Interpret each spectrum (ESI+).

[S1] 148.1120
  64.9277 (39)
  77.0441 (35)
  105.0699 (999) = C8H9+ (loss of C2H5N)
  111.9227 (34)
  123.9643 (157)
  124.9680 (127)
  148.1120 (120) = C10H14N+ (precursor)
Annotation: Ion formula C10H14N+; adduct and structure open. Observed at 628 s.

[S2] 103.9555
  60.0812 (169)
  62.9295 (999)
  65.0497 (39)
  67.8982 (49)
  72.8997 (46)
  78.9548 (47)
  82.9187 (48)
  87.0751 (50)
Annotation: No annotation. Observed at 637 s.

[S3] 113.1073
  57.0452 (30)
  58.0656 (999) = C3H8N+ (loss of C3H5N)
  69.0450 (316) = C3H5N2+ (loss of C3H8)
  72.0810 (97) = C4H10N+ (loss of C2H3N)
  83.0605 (68) = C4H7N2+ (loss of C2H6)
  85.0761 (145) = C4H9N2+ (loss of C2H4)
  113.1073 (917) = C6H13N2+ (precursor)
Annotation: Likely formula C6H12N2 ([M+H]+, ion C6H13N2+). Observed at 706 s.
Possible structures for C6H13N2 [M]+ (probability): cyanomethyl-ethyl-dimethylazanium, CC[N+](C)(C)CC#N: 0.15; other: 0.85

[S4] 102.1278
  57.0704 (20) = C4H9+ (loss of C2H7N)
  58.0656 (40) = C3H8N+ (loss of C3H8)
  59.0609 (13)
  60.0812 (117) = C3H10N+ (loss of C3H6)
  72.0811 (17) = C4H10N+ (loss of C2H6)
  74.0967 (121) = C4H12N+ (loss of C2H4)
  102.1277 (999) = C6H16N+ (precursor)
Annotation: Ion formula C6H16N+; adduct and structure open. Class: Organonitrogen compounds. Observed at 708 s.

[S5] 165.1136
  59.0609 (76) = C2H7N2+ (loss of C6H6N2)
  66.0342 (54) = C4H4N+ (loss of C4H9N3)
  83.0605 (597) = C4H7N2+ (loss of C4H6N2)
  107.0604 (760) = C6H7N2+ (loss of C2H6N2)
  124.0869 (577) = C6H10N3+ (loss of C2H3N)
  148.0869 (999) = C8H10N3+ (loss of NH3)
  165.1136 (945) = C8H13N4+ (precursor)
Annotation: Ion formula C8H13N4+; adduct and structure open. Observed at 709 s.

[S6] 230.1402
  58.0655 (9)
  62.0604 (6)
  74.0968 (9)
  82.0652 (19) = C5H8N+ (loss of C7H8N4)
  86.9298 (5)
  107.0604 (19) = C6H7N2+ (loss of C6H9N3)
  124.0868 (39) = C6H10N3+ (loss of C6H6N2)
  148.0868 (250) = C8H10N3+ (loss of C4H6N2)
  149.0827 (9)
  172.0870 (24) = C10H10N3+ (loss of C2H6N2)
  189.1136 (84) = C10H13N4+ (loss of C2H3N)
  213.1126 (9)
  230.1400 (999) = C12H16N5+ (precursor)
Annotation: Ion formula C12H16N5+; adduct and structure open. Observed at 709 s.

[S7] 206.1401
  58.0656 (80) = C3H8N+ (loss of C7H8N4)
  59.0608 (30)
  66.0342 (51) = C4H4N+ (loss of C6H12N4)
  83.0605 (545) = C4H7N2+ (loss of C6H9N3)
  91.8645 (24)
  107.0604 (373) = C6H7N2+ (loss of C4H9N3)
  123.0439 (41)
  124.0869 (878) = C6H10N3+ (loss of C4H6N2)
  148.0868 (574) = C8H10N3+ (loss of C2H6N2)
  165.1134 (999) = C8H13N4+ (loss of C2H3N)
  169.1181 (23)
  169.8368 (21)
  189.1131 (118) = C10H13N4+ (loss of NH3)
  206.1400 (163) = C10H16N5+ (precursor)
Annotation: Ion formula C10H16N5+; adduct and structure open. Observed at 710 s.

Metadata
Source given for the study: environmental samples
Acquired on: Q Exactive
Study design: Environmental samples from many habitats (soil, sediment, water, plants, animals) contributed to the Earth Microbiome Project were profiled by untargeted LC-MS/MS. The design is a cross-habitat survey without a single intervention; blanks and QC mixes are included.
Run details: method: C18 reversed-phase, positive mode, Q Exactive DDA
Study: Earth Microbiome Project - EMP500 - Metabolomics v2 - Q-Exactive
